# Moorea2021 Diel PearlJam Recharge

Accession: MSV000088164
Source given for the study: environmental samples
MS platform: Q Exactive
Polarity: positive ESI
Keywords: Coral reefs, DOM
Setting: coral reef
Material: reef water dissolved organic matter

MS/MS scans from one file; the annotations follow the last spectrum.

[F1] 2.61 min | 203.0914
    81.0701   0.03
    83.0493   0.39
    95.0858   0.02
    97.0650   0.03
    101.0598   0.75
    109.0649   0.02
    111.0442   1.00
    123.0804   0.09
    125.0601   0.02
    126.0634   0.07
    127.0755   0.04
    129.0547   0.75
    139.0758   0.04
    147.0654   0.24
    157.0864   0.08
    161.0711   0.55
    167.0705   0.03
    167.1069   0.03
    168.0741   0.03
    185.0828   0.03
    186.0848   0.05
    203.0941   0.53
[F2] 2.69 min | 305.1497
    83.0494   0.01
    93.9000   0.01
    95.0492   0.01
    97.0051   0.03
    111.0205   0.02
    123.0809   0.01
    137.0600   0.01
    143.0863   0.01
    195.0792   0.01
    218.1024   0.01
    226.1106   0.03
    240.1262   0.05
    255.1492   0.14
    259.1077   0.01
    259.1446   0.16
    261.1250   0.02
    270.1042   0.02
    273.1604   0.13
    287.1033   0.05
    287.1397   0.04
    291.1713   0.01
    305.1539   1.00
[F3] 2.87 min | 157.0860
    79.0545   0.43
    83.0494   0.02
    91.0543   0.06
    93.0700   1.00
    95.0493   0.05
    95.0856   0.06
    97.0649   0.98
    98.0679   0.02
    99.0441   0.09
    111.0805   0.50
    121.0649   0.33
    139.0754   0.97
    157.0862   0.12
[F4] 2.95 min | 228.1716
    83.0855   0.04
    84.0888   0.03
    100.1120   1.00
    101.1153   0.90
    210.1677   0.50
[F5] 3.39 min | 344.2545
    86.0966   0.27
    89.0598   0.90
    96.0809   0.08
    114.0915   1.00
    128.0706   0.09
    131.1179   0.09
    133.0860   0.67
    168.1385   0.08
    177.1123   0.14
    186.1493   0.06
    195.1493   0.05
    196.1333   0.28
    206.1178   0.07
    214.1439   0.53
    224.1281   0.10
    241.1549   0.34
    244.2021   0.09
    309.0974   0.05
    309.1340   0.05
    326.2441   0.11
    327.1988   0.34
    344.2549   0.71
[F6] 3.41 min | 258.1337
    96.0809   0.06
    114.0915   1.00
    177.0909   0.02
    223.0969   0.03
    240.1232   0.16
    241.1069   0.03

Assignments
F1 (203.0914): Not annotated.
F2 (305.1497): Not annotated.
F3 (157.0860): Ion formula C8H13O3+; adduct and structure open.
Annotated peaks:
157.0862 precursor
139.0754 C8H11O2+ (loss of H2O)
121.0649 C8H9O+ (loss of 2 H2O)
111.0805 C7H11O+ (loss of CH2O2)
99.0441 C5H7O2+ (loss of C3H6O)
97.0649 C6H9O+ (loss of C2H4O2)
95.0856 C7H11+ (loss of CH2O3)
95.0493 C6H7O+ (loss of C2H6O2)
93.0700 C7H9+ (loss of CH2O2 + H2O)
91.0543 C7H7+ (loss of CH6O3)
79.0545 C6H7+ (loss of C2H6O3)
F4 (228.1716): Not annotated.
F5 (344.2545): C17H34N3O4+; most likely C17H33N3O4 as [M+H]+. No structure assigned. Likely class: Fatty Acyls. Estimated probability 0.90.
Annotated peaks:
344.2549 precursor
326.2441 C17H32N3O3+ (loss of H2O)
244.2021 C12H26N3O2+
241.1549 C12H21N2O3+
214.1439 C11H20NO3+
196.1333 C11H18NO2+
195.1493 C11H19N2O+
186.1493 C10H20NO2+
168.1385 C10H18NO+
131.1179 C6H15N2O+
128.0706 C6H10NO2+
114.0915 C6H12NO+
96.0809 C6H10N+
86.0966 C5H12N+
F6 (258.1337): Ion formula C12H20NO5+; adduct and structure open.
Annotated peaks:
240.1232 C12H18NO4+ (loss of H2O)
114.0915 C6H12NO+
96.0809 C6H10N+
